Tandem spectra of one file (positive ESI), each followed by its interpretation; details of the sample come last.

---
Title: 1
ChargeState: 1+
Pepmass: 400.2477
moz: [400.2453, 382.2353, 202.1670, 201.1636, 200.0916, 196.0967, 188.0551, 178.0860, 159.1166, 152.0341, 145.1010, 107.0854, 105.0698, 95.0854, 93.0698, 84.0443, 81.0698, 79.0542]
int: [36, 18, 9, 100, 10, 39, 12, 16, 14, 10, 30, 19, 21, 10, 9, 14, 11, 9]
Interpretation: [M+H]+ of C24H33NO4. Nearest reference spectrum Altersetin, CC=CC=CC1C=CC2CC(C)CCC2C1(C)C(O)=C1C(=O)C(C(C)O)N=C1O; the fit is partial, so an isomer is as likely. The spectrum does not separate it from CC=CC=CC1C=CC2CC(C)CCC2C1(C)C(=O)c1c(O)[nH]c(C(C)O)c1O. (Organoheterocyclic compounds > Pyrrolines). Retention time: 7.9 min.
Annotated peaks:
- 79.0542 C6H7+
- 81.0698 C6H9+
- 84.0443 C4H6NO+
- 93.0698 C7H9+
- 95.0854 C7H11+
- 105.0698 C8H9+
- 107.0854 C8H11+
- 145.1010 C11H13+
- 152.0341 C7H6NO3+
- 159.1166 C12H15+
- 178.0860 C10H12NO2+
- 196.0967 C10H14NO3+
- 201.1636 C15H21+
- 400.2453 C24H34NO4+ (precursor)

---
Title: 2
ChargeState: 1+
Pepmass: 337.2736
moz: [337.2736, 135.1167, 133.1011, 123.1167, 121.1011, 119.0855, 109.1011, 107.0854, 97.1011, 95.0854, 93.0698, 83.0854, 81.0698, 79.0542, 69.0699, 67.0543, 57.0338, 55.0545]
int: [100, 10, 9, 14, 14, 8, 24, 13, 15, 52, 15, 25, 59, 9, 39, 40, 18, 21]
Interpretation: Ion formula C21H37O3+; adduct and structure open. Estimated probability 1.00. Retention time: 7.9 min.
Annotated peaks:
- 55.0545 C4H7+
- 57.0338 C3H5O+
- 67.0543 C5H7+
- 69.0699 C5H9+
- 79.0542 C6H7+
- 81.0698 C6H9+
- 83.0854 C6H11+
- 93.0698 C7H9+
- 95.0854 C7H11+
- 97.1011 C7H13+
- 107.0854 C8H11+
- 109.1011 C8H13+
- 119.0855 C9H11+
- 123.1167 C9H15+
- 133.1011 C10H13+
- 135.1167 C10H15+
- 337.2736 C21H37O3+ (precursor)

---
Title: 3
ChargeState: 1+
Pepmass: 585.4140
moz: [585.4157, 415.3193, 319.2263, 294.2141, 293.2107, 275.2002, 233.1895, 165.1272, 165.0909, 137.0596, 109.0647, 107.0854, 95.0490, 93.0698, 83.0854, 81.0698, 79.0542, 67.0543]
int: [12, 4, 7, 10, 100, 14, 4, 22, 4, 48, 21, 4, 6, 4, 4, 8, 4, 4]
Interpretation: Ion formula C36H57O6+; adduct and structure open. Estimated probability 0.96. Retention time: 7.8 min.
Annotated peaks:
- 81.0698 C6H9+
- 83.0854 C6H11+
- 93.0698 C7H9+
- 95.0490 C6H7O+
- 109.0647 C7H9O+
- 137.0596 C8H9O2+
- 165.0909 C10H13O2+
- 165.1272 C11H17O+
- 275.2002 C18H27O2+
- 293.2107 C18H29O3+
- 319.2263 C20H31O3+
- 585.4157 C36H57O6+ (precursor)

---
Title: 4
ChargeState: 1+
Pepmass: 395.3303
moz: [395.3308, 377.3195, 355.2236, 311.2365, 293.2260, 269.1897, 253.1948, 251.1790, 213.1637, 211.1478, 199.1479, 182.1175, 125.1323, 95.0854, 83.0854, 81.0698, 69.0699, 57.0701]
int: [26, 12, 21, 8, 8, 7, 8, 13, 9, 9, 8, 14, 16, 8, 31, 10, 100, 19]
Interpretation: Likely formula C28H42O ([M+H]+, ion C28H43O+). Likely class: Steroids and steroid derivatives. Estimated probability 0.76. Retention time: 7.9 min.
Annotated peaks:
- 57.0701 C4H9+
- 69.0699 C5H9+
- 81.0698 C6H9+
- 83.0854 C6H11+
- 95.0854 C7H11+
- 125.1323 C9H17+
- 199.1479 C15H19+
- 211.1478 C16H19+
- 213.1637 C16H21+
- 251.1790 C19H23+
- 253.1948 C19H25+
- 269.1897 C19H25O+
- 293.2260 C22H29+
- 311.2365 C22H31O+ loss of C6H12
- 377.3195 C28H41+ loss of H2O
- 395.3308 C28H43O+ (precursor)
Candidates, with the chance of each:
- CC(C)C(C)C=CC(C)C1CC=C2C3=C(CCC21C)C1(C)CCC(O)CC1=CC3 as [M+H]+ 34%
- Cerevisterol, CC(C)C(C)C=CC(C)C1CCC2C3=CC(O)C4(O)CC(O)CCC4(C)C3CCC21C as [M+H-2H2O]+ 14%
- not listed 52%

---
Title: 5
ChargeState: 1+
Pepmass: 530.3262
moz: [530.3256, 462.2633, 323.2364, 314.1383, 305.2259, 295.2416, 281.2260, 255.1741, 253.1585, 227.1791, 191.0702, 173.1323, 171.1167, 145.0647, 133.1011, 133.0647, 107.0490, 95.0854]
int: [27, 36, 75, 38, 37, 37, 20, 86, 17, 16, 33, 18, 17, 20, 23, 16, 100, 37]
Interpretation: Ion formula C34H44NO4+; adduct and structure open. Estimated probability 0.98. Retention time: 7.8 min.
Annotated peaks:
- 95.0854 C7H11+
- 107.0490 C7H7O+
- 133.0647 C9H9O+
- 133.1011 C10H13+
- 145.0647 C10H9O+
- 171.1167 C13H15+
- 173.1323 C13H17+
- 191.0702 C11H11O3+
- 227.1791 C17H23+
- 253.1585 C18H21O+
- 255.1741 C18H23O+
- 281.2260 C21H29+
- 295.2416 C22H31+
- 305.2259 C23H29+
- 314.1383 C18H20NO4+
- 323.2364 C23H31O+
- 462.2633 C29H36NO4+ loss of C5H8
- 530.3256 C34H44NO4+ (precursor)

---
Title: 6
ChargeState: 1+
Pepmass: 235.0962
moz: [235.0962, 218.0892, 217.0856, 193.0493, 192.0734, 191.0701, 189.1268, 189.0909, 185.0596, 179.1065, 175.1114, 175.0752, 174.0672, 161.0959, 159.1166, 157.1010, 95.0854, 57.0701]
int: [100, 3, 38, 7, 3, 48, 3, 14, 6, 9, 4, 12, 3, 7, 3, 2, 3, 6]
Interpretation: Ion formula C13H15O4+; adduct and structure open. Estimated probability 1.00. Retention time: 7.7 min.
Annotated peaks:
- 57.0701 C4H9+
- 95.0854 C7H11+
- 157.1010 C12H13+ loss of CH2O4
- 161.0959 C11H13O+ loss of C2H2O3
- 175.0752 C11H11O2+ loss of C2H4O2
- 179.1065 C11H15O2+ loss of C2O2
- 185.0596 C12H9O2+ loss of CH6O2
- 189.0909 C12H13O2+ loss of CH2O2
- 191.0701 C11H11O3+ loss of C2H4O
- 193.0493 C10H9O4+ loss of C3H6
- 217.0856 C13H13O3+ loss of H2O
- 235.0962 C13H15O4+ (precursor)

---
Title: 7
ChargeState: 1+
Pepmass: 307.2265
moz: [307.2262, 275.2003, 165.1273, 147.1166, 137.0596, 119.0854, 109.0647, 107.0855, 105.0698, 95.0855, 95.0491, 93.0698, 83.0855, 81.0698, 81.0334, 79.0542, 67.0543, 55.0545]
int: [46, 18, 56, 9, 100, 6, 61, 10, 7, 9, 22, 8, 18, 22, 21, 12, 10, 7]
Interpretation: Ion formula C19H31O3+; adduct and structure open. Estimated probability 1.00. Retention time: 7.9 min.
Annotated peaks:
- 55.0545 C4H7+
- 67.0543 C5H7+
- 79.0542 C6H7+
- 81.0334 C5H5O+
- 81.0698 C6H9+
- 83.0855 C6H11+
- 93.0698 C7H9+
- 95.0491 C6H7O+
- 95.0855 C7H11+
- 105.0698 C8H9+
- 107.0855 C8H11+
- 109.0647 C7H9O+
- 119.0854 C9H11+
- 137.0596 C8H9O2+
- 147.1166 C11H15+
- 165.1273 C11H17O+
- 275.2003 C18H27O2+ loss of CH4O
- 307.2262 C19H31O3+ (precursor)

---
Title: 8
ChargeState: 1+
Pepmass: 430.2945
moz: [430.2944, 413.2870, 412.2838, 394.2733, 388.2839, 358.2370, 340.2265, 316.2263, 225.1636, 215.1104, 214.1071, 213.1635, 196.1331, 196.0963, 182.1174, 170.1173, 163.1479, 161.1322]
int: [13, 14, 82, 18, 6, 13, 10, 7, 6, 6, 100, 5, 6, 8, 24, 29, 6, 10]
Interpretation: C26H39NO4, [M+H]+, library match (level 2). SMILES C(C)(CC)c1c(O)c(C(=O)C2C3C(C)CC(C)CC3C=CC2C2(C)OC2C)c(O)n1C. Retention time: 7.7 min.
Annotated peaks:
- 161.1322 C12H17+
- 163.1479 C12H19+
- 170.1173 C9H16NO2+ from *c1c(O)c(C(C)CC)n(C)c1O
- 182.1174 C10H16NO2+
- 196.0963 C10H14NO3+ from *C(=O)c1c(O)c(C(C)CC)n(C)c1O
- 196.1331 C11H18NO2+
- 213.1635 C16H21+
- 214.1071 C10H16NO4+
- 225.1636 C17H21+
- 316.2263 C20H30NO2+
- 340.2265 C22H30NO2+ loss of C4H10O2
- 358.2370 C22H32NO3+ from *C1C=CC2CC(C)CC(C)C2C1C(=O)c1c(O)c(C(C)CC)n(C)c1O
- 388.2839 C24H38NO3+ loss of C2H2O
- 394.2733 C26H36NO2+ loss of 2 H2O
- 412.2838 C26H38NO3+ loss of H2O
- 430.2944 C26H40NO4+ (precursor)

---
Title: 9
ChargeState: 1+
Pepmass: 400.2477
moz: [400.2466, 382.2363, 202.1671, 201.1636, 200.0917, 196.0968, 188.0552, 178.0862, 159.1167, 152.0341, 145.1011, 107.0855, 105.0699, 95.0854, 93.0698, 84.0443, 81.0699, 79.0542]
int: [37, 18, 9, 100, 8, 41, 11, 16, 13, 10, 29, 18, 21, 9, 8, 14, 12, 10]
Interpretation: Tentative: Altersetin (C24H33NO4, [M+H]+), C(=CC)C=CC1C=CC2CC(C)CCC2C1(C)C(O)=C1C(=O)C(C(C)O)N=C1O, or a close isomer. The isomer CC=CC=CC1C=CC2CC(C)CCC2C1(C)C(=O)c1c(O)[nH]c(C(C)O)c1O fits about as well. Retention time: 7.7 min.
Annotated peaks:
- 79.0542 C6H7+
- 81.0699 C6H9+
- 84.0443 C4H6NO+
- 93.0698 C7H9+
- 95.0854 C7H11+
- 105.0699 C8H9+
- 107.0855 C8H11+
- 145.1011 C11H13+
- 152.0341 C7H6NO3+
- 159.1167 C12H15+
- 178.0862 C10H12NO2+
- 196.0968 C10H14NO3+
- 201.1636 C15H21+
- 382.2363 C24H32NO3+ loss of H2O
- 400.2466 C24H34NO4+ (precursor)

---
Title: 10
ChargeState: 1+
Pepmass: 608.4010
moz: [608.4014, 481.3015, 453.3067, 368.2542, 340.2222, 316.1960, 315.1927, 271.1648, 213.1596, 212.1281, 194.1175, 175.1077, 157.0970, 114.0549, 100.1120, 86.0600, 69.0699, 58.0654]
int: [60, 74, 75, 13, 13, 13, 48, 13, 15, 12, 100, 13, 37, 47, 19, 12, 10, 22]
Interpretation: Likely formula C31H53N5O7 ([M+H]+, ion C31H54N5O7+). Likely class: Peptidomimetics. Estimated probability 0.97. Retention time: 7.8 min.
Annotated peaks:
- 58.0654 C3H8N+
- 69.0699 C5H9+
- 86.0600 C4H8NO+
- 100.1120 C6H14N+
- 114.0549 C5H8NO2+
- 157.0970 C7H13N2O2+
- 175.1077 C7H15N2O3+
- 194.1175 C11H16NO2+
- 212.1281 C11H18NO3+
- 213.1596 C11H21N2O2+
- 271.1648 C13H23N2O4+
- 315.1927 C18H25N3O2+•
- 340.2222 C17H30N3O4+
- 368.2542 C19H34N3O4+
- 453.3067 C23H41N4O5+
- 481.3015 C24H41N4O6+
- 608.4014 C31H54N5O7+ (precursor)
Candidates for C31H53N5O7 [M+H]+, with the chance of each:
- CCC(C)C1NC(=O)C2CCCN2C(=O)C(C(C)CC)OC(=O)CCNC(=O)C(C)N(C)C(=O)C(C(C)CC)N(C)C1=O 7%
- CCC(C)C1N=C(O)C2CCCN2C(=O)C(CC(C)C)OC(=O)CCN=C(O)C(C)N(C)C(=O)C(C(C)CC)N(C)C1=O 6%
- not listed 87%

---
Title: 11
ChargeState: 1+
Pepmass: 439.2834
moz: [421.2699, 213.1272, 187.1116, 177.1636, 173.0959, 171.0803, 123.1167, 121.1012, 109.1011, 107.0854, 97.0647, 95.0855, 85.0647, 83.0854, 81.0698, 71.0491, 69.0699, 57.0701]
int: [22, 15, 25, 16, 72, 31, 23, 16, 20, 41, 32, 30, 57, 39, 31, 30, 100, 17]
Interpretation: Ion formula C28H39O4+; adduct and structure open. Estimated probability 0.99. Retention time: 7.8 min.
Annotated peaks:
- 57.0701 C4H9+
- 69.0699 C5H9+
- 71.0491 C4H7O+
- 81.0698 C6H9+
- 83.0854 C6H11+
- 85.0647 C5H9O+
- 95.0855 C7H11+
- 97.0647 C6H9O+
- 107.0854 C8H11+
- 109.1011 C8H13+
- 123.1167 C9H15+
- 171.0803 C12H11O+
- 173.0959 C12H13O+
- 177.1636 C13H21+
- 187.1116 C13H15O+
- 213.1272 C15H17O+
Candidates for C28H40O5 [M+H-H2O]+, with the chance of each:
- CC(C)C(C)C=CC(C)C1CCC2(OO)C3=CC(=O)C4=CC(=O)CCC4(C)C3(O)CCC12C 11%
- not listed 89%

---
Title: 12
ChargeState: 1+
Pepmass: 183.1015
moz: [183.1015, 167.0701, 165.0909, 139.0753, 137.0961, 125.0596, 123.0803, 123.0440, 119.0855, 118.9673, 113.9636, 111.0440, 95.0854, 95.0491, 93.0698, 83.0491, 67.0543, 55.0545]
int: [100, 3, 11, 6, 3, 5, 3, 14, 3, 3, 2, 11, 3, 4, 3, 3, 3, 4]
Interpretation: Ion formula C10H15O3+; adduct and structure open. Estimated probability 1.00. Retention time: 7.7 min.
Annotated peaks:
- 55.0545 C4H7+
- 67.0543 C5H7+
- 83.0491 C5H7O+
- 93.0698 C7H9+ loss of C3H6O3
- 95.0491 C6H7O+ loss of C4H8O2
- 95.0854 C7H11+ loss of C3H4O3
- 111.0440 C6H7O2+ loss of C4H8O
- 119.0855 C9H11+ loss of CH2O2 + H2O
- 123.0440 C7H7O2+ loss of C3H8O
- 123.0803 C8H11O+ loss of C2H4O2
- 125.0596 C7H9O2+ loss of C3H6O
- 137.0961 C9H13O+ loss of CH2O2
- 139.0753 C8H11O2+ loss of C2H4O
- 165.0909 C10H13O2+ loss of H2O
- 167.0701 C9H11O3+ loss of CH4
- 183.1015 C10H15O3+ (precursor)

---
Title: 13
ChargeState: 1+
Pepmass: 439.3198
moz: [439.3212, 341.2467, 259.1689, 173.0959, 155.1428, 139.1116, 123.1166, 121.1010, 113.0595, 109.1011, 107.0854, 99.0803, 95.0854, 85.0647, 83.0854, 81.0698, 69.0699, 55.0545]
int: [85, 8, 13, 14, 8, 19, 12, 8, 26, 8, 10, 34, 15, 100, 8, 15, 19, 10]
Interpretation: Ion formula C29H43O3+; adduct and structure open. Estimated probability 0.99. Retention time: 7.9 min.
Annotated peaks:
- 55.0545 C4H7+
- 69.0699 C5H9+
- 81.0698 C6H9+
- 83.0854 C6H11+
- 85.0647 C5H9O+
- 95.0854 C7H11+
- 99.0803 C6H11O+
- 107.0854 C8H11+
- 109.1011 C8H13+
- 113.0595 C6H9O2+
- 123.1166 C9H15+
- 139.1116 C9H15O+
- 155.1428 C10H19O+
- 173.0959 C12H13O+
- 259.1689 C17H23O2+
- 341.2467 C23H33O2+ loss of C6H10O
- 439.3212 C29H43O3+ (precursor)

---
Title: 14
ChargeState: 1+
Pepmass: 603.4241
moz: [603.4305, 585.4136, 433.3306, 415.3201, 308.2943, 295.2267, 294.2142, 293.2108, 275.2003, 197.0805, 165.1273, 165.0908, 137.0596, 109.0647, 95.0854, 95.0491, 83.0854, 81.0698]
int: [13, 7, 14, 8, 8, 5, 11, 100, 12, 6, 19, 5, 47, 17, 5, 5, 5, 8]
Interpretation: Tentative composition C36H59O7+. Estimated probability 0.77. Retention time: 7.8 min.
Annotated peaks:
- 81.0698 C6H9+
- 83.0854 C6H11+
- 95.0491 C6H7O+
- 95.0854 C7H11+
- 109.0647 C7H9O+
- 137.0596 C8H9O2+
- 165.0908 C10H13O2+
- 165.1273 C11H17O+
- 197.0805 C10H13O4+
- 275.2003 C18H27O2+
- 293.2108 C18H29O3+
- 295.2267 C18H31O3+
- 415.3201 C27H43O3+
- 433.3306 C27H45O4+
- 585.4136 C36H57O6+ loss of H2O
- 603.4305 C36H59O7+ (precursor)

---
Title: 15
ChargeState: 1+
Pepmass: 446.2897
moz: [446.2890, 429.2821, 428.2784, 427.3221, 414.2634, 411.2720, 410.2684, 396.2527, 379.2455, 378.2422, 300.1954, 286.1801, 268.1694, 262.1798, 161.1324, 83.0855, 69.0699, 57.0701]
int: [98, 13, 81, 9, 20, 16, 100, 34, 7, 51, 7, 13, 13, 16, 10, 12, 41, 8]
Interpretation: Ion formula C26H40NO5+; adduct and structure open. Estimated probability 0.99. Retention time: 7.9 min.
Annotated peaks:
- 57.0701 C4H9+
- 69.0699 C5H9+
- 83.0855 C6H11+
- 161.1324 C12H17+
- 262.1798 C16H24NO2+
- 268.1694 C18H22NO+
- 286.1801 C18H24NO2+
- 300.1954 C19H26NO2+
- 378.2422 C25H32NO2+ loss of CH8O3
- 396.2527 C25H34NO3+ loss of CH6O2
- 410.2684 C26H36NO3+ loss of 2 H2O
- 414.2634 C25H36NO4+ loss of CH4O
- 428.2784 C26H38NO4+ loss of H2O
- 446.2890 C26H40NO5+ (precursor)

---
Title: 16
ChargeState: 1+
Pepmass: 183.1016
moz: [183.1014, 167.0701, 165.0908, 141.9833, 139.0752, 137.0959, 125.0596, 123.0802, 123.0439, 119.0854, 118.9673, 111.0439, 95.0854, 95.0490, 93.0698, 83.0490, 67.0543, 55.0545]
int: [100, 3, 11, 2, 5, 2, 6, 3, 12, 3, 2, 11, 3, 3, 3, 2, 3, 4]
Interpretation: Likely formula C10H14O3 ([M+H]+, ion C10H15O3+). Estimated probability 0.86. Retention time: 7.9 min.
Annotated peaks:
- 55.0545 C4H7+
- 67.0543 C5H7+
- 83.0490 C5H7O+
- 93.0698 C7H9+ loss of C3H6O3
- 95.0490 C6H7O+ loss of C4H8O2
- 95.0854 C7H11+ loss of C3H4O3
- 111.0439 C6H7O2+ loss of C4H8O
- 119.0854 C9H11+ loss of CH2O2 + H2O
- 123.0439 C7H7O2+ loss of C3H8O
- 123.0802 C8H11O+ loss of C2H4O2
- 125.0596 C7H9O2+ loss of C3H6O
- 137.0959 C9H13O+ loss of CH2O2
- 139.0752 C8H11O2+ loss of C2H4O
- 165.0908 C10H13O2+ loss of H2O
- 167.0701 C9H11O3+ loss of CH4
- 183.1014 C10H15O3+ (precursor)

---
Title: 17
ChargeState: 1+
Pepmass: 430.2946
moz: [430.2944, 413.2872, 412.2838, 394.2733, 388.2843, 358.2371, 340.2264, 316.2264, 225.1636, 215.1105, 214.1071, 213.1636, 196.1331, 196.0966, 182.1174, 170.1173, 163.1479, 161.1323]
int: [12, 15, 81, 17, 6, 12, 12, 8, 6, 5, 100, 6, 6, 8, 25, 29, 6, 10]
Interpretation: [M+H]+ of C26H39NO4; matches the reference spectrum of C1(C)CC(C)CC2C=CC(C3(C)OC3C)C(C(=O)c3c(O)c(C(C)CC)n(C)c3O)C12. Retention time: 7.9 min.
Annotated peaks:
- 161.1323 C12H17+
- 163.1479 C12H19+
- 170.1173 C9H16NO2+ from *c1c(O)c(C(C)CC)n(C)c1O
- 182.1174 C10H16NO2+
- 196.0966 C10H14NO3+ from *C(=O)c1c(O)c(C(C)CC)n(C)c1O
- 196.1331 C11H18NO2+
- 213.1636 C16H21+
- 214.1071 C10H16NO4+
- 225.1636 C17H21+
- 316.2264 C20H30NO2+
- 340.2264 C22H30NO2+ loss of C4H10O2
- 358.2371 C22H32NO3+ from *C1C=CC2CC(C)CC(C)C2C1C(=O)c1c(O)c(C(C)CC)n(C)c1O
- 388.2843 C24H38NO3+ loss of C2H2O
- 394.2733 C26H36NO2+ loss of 2 H2O
- 412.2838 C26H38NO3+ loss of H2O
- 430.2944 C26H40NO4+ (precursor)

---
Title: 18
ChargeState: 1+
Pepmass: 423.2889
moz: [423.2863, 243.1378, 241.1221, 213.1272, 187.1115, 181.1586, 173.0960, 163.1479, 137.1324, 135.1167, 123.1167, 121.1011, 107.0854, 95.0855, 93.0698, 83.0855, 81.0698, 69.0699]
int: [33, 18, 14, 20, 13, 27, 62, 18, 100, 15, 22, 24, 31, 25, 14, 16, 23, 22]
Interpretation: Tentative composition C28H39O3+. Estimated probability 0.81. Retention time: 7.7 min.
Annotated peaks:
- 69.0699 C5H9+
- 81.0698 C6H9+
- 83.0855 C6H11+
- 93.0698 C7H9+
- 95.0855 C7H11+
- 107.0854 C8H11+
- 123.1167 C9H15+
- 135.1167 C10H15+
- 137.1324 C10H17+
- 163.1479 C12H19+
- 173.0960 C12H13O+
- 181.1586 C12H21O+
- 187.1115 C13H15O+
- 213.1272 C15H17O+
- 241.1221 C16H17O2+
- 243.1378 C16H19O2+
- 423.2863 C28H39O3+ (precursor)

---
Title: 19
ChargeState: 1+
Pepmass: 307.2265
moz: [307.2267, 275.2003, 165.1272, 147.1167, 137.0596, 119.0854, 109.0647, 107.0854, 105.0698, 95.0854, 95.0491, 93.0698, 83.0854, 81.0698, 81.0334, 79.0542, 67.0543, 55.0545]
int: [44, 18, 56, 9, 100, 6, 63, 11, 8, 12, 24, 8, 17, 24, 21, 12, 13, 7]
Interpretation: Ion formula C19H31O3+; adduct and structure open. Estimated probability 1.00. Retention time: 7.7 min.
Annotated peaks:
- 55.0545 C4H7+
- 67.0543 C5H7+
- 79.0542 C6H7+
- 81.0334 C5H5O+
- 81.0698 C6H9+
- 83.0854 C6H11+
- 93.0698 C7H9+
- 95.0491 C6H7O+
- 95.0854 C7H11+
- 105.0698 C8H9+
- 107.0854 C8H11+
- 109.0647 C7H9O+
- 119.0854 C9H11+
- 137.0596 C8H9O2+
- 147.1167 C11H15+
- 165.1272 C11H17O+
- 275.2003 C18H27O2+ loss of CH4O
- 307.2267 C19H31O3+ (precursor)

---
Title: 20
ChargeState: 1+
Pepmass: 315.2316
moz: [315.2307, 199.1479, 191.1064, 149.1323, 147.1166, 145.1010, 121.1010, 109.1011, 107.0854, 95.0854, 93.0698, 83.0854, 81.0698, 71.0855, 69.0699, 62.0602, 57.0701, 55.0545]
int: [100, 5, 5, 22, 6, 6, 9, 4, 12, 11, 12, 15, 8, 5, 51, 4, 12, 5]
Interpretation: Ion formula C21H31O2+; adduct and structure open. Estimated probability 1.00. Retention time: 7.9 min.
Annotated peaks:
- 55.0545 C4H7+
- 57.0701 C4H9+
- 69.0699 C5H9+
- 71.0855 C5H11+
- 81.0698 C6H9+
- 83.0854 C6H11+
- 93.0698 C7H9+
- 95.0854 C7H11+
- 107.0854 C8H11+
- 109.1011 C8H13+
- 145.1010 C11H13+
- 147.1166 C11H15+
- 149.1323 C11H17+
- 191.1064 C12H15O2+
- 199.1479 C15H19+
- 315.2307 C21H31O2+ (precursor)

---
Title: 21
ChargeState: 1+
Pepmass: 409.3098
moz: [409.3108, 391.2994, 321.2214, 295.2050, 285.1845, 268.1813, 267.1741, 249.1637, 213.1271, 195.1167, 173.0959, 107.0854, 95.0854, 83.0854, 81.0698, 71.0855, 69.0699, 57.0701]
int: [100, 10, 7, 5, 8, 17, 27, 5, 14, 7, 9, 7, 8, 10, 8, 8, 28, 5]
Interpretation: Tentative composition C28H41O2+. Estimated probability 0.81. Retention time: 7.8 min.
Annotated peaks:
- 57.0701 C4H9+
- 69.0699 C5H9+
- 71.0855 C5H11+
- 81.0698 C6H9+
- 83.0854 C6H11+
- 95.0854 C7H11+
- 107.0854 C8H11+
- 173.0959 C12H13O+
- 195.1167 C15H15+
- 213.1271 C15H17O+
- 249.1637 C19H21+
- 267.1741 C19H23O+
- 268.1813 C19H24O+•
- 285.1845 C19H25O2+
- 295.2050 C21H27O+
- 321.2214 C23H29O+ loss of C5H12O
- 391.2994 C28H39O+ loss of H2O
- 409.3108 C28H41O2+ (precursor)

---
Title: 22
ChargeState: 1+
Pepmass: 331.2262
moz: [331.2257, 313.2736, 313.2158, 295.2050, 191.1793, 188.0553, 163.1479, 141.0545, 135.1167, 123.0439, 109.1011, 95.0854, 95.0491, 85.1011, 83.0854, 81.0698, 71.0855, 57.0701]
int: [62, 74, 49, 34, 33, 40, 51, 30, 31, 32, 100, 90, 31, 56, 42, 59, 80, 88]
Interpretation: Ion formula C21H31O3+; adduct and structure open. Likely class: Prenol lipids. Estimated probability 1.00. Retention time: 7.9 min.
Annotated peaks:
- 57.0701 C4H9+
- 71.0855 C5H11+
- 81.0698 C6H9+
- 83.0854 C6H11+
- 85.1011 C6H13+
- 95.0491 C6H7O+
- 95.0854 C7H11+
- 109.1011 C8H13+
- 123.0439 C7H7O2+
- 135.1167 C10H15+
- 141.0545 C7H9O3+
- 163.1479 C12H19+
- 191.1793 C14H23+
- 295.2050 C21H27O+ loss of 2 H2O
- 313.2158 C21H29O2+ loss of H2O
- 331.2257 C21H31O3+ (precursor)

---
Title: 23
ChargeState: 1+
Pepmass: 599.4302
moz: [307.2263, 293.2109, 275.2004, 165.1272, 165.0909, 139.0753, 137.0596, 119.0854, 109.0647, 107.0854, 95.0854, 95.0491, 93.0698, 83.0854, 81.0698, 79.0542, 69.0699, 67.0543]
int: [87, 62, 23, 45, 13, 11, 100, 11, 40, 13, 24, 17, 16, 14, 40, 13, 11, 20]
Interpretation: Ion formula C37H59O6+; adduct and structure open. This ion alone may not settle the call. Estimated probability 0.92. Retention time: 7.7 min.
Annotated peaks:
- 67.0543 C5H7+
- 69.0699 C5H9+
- 79.0542 C6H7+
- 81.0698 C6H9+
- 83.0854 C6H11+
- 93.0698 C7H9+
- 95.0491 C6H7O+
- 95.0854 C7H11+
- 107.0854 C8H11+
- 109.0647 C7H9O+
- 119.0854 C9H11+
- 137.0596 C8H9O2+
- 139.0753 C8H11O2+
- 165.0909 C10H13O2+
- 165.1272 C11H17O+
- 275.2004 C18H27O2+
- 293.2109 C18H29O3+
- 307.2263 C19H31O3+

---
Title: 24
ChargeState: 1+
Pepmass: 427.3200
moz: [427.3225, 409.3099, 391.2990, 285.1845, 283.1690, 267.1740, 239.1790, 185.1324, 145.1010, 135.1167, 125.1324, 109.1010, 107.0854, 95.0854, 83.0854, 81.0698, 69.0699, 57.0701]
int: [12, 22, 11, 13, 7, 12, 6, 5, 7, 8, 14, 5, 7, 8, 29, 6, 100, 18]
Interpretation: Ion formula C28H43O3+; adduct and structure open. Likely class: Steroids and steroid derivatives. Estimated probability 1.00. Retention time: 7.7 min.
Annotated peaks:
- 57.0701 C4H9+
- 69.0699 C5H9+
- 81.0698 C6H9+
- 83.0854 C6H11+
- 95.0854 C7H11+
- 107.0854 C8H11+
- 109.1010 C8H13+
- 125.1324 C9H17+
- 135.1167 C10H15+
- 145.1010 C11H13+
- 185.1324 C14H17+
- 239.1790 C18H23+
- 267.1740 C19H23O+
- 283.1690 C19H23O2+
- 285.1845 C19H25O2+
- 391.2990 C28H39O+ loss of 2 H2O
- 409.3099 C28H41O2+ loss of H2O
- 427.3225 C28H43O3+ (precursor)

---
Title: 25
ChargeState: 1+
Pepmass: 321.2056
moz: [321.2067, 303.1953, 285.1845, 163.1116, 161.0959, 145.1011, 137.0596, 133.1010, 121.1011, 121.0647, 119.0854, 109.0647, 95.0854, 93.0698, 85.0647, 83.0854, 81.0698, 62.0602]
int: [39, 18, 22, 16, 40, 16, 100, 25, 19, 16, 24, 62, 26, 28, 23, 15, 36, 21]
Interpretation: Ion formula C19H29O4+; adduct and structure open. Estimated probability 1.00. Retention time: 7.8 min.
Annotated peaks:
- 81.0698 C6H9+
- 83.0854 C6H11+
- 85.0647 C5H9O+
- 93.0698 C7H9+
- 95.0854 C7H11+
- 109.0647 C7H9O+
- 119.0854 C9H11+
- 121.0647 C8H9O+
- 133.1010 C10H13+
- 137.0596 C8H9O2+
- 145.1011 C11H13+
- 161.0959 C11H13O+
- 163.1116 C11H15O+
- 285.1845 C19H25O2+ loss of 2 H2O
- 303.1953 C19H27O3+ loss of H2O
- 321.2067 C19H29O4+ (precursor)

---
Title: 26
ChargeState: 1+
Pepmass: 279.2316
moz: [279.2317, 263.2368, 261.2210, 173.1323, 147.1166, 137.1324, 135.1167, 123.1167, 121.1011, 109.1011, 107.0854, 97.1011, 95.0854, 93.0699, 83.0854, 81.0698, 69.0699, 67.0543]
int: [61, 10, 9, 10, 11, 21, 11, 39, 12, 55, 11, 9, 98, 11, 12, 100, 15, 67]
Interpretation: Ion formula C18H31O2+; adduct and structure open. Estimated probability 1.00. Retention time: 7.8 min.
Annotated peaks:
- 67.0543 C5H7+
- 69.0699 C5H9+
- 81.0698 C6H9+
- 83.0854 C6H11+
- 93.0699 C7H9+
- 95.0854 C7H11+
- 97.1011 C7H13+
- 107.0854 C8H11+
- 109.1011 C8H13+
- 123.1167 C9H15+
- 135.1167 C10H15+
- 137.1324 C10H17+
- 147.1166 C11H15+
- 261.2210 C18H29O+ loss of H2O
- 279.2317 C18H31O2+ (precursor)

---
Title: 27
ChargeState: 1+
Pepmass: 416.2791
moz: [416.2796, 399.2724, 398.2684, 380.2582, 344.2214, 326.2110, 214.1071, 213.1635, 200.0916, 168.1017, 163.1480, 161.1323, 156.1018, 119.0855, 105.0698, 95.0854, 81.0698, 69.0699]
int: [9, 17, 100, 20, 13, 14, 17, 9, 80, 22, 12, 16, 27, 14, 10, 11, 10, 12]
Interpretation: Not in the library, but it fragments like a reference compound (CCC(C)c1c(O)c(C(=O)C2C3C(C)CC(C)CC3C=CC2C2(C)OC2C)c(O)n1C) offset by -14.0157 = -CH2. That gives C25H37NO4 ([M+H]+). Likely change: one CH2 fewer (demethylated form or lower homolog). The scaffold is a hypothesis. Retention time: 7.8 min.
Annotated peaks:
- 69.0699 C5H9+
- 81.0698 C6H9+
- 95.0854 C7H11+
- 105.0698 C8H9+
- 119.0855 C9H11+
- 156.1018 C8H14NO2+
- 161.1323 C12H17+
- 163.1480 C12H19+
- 168.1017 C9H14NO2+
- 200.0916 C9H14NO4+
- 213.1635 C16H21+
- 214.1071 C10H16NO4+
- 326.2110 C21H28NO2+ loss of C4H10O2
- 344.2214 C21H30NO3+ loss of C4H8O
- 380.2582 C25H34NO2+ loss of 2 H2O
- 398.2684 C25H36NO3+ loss of H2O
- 416.2796 C25H38NO4+ (precursor)

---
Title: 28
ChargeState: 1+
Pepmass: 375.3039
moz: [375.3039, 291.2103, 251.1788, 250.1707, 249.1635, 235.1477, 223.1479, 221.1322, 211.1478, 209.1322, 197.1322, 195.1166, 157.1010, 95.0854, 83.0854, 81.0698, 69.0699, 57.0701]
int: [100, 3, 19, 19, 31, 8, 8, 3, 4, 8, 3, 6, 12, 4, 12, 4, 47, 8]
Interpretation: Ion formula C28H39+; adduct and structure open. Estimated probability 1.00. Retention time: 7.9 min.
Annotated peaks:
- 57.0701 C4H9+
- 69.0699 C5H9+
- 81.0698 C6H9+
- 83.0854 C6H11+
- 95.0854 C7H11+
- 157.1010 C12H13+
- 195.1166 C15H15+
- 197.1322 C15H17+
- 209.1322 C16H17+
- 211.1478 C16H19+
- 221.1322 C17H17+
- 223.1479 C17H19+
- 235.1477 C18H19+
- 249.1635 C19H21+
- 250.1707 C19H22+•
- 251.1788 C19H23+
- 291.2103 C22H27+ loss of C6H12
- 375.3039 C28H39+ (precursor)

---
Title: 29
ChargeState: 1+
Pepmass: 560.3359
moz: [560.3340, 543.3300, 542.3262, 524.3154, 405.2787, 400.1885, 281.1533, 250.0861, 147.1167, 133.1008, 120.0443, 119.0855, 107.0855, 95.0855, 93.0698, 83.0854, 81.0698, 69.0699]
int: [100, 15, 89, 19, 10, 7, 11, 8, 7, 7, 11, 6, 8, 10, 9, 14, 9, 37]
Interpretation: Ion formula C35H46NO5+; adduct and structure open. Estimated probability 0.99. Retention time: 7.9 min.
Annotated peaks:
- 69.0699 C5H9+
- 81.0698 C6H9+
- 83.0854 C6H11+
- 93.0698 C7H9+
- 95.0855 C7H11+
- 107.0855 C8H11+
- 119.0855 C9H11+
- 120.0443 C7H6NO+
- 133.1008 C10H13+
- 147.1167 C11H15+
- 250.0861 C16H12NO2+
- 281.1533 C19H21O2+
- 405.2787 C28H37O2+
- 524.3154 C35H42NO3+ loss of 2 H2O
- 542.3262 C35H44NO4+ loss of H2O
- 560.3340 C35H46NO5+ (precursor)

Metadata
Sample origin: Alternaria
Acquired on: Q Exactive
Preparation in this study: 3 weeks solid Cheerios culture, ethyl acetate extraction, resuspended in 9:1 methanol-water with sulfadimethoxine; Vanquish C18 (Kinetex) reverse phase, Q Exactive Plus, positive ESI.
Extract: ethyl acetate
Method: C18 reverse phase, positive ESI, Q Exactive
Time: 3 weeks
Material: fungal culture extract
Study: Chemical and Genetic Fungal Diversity
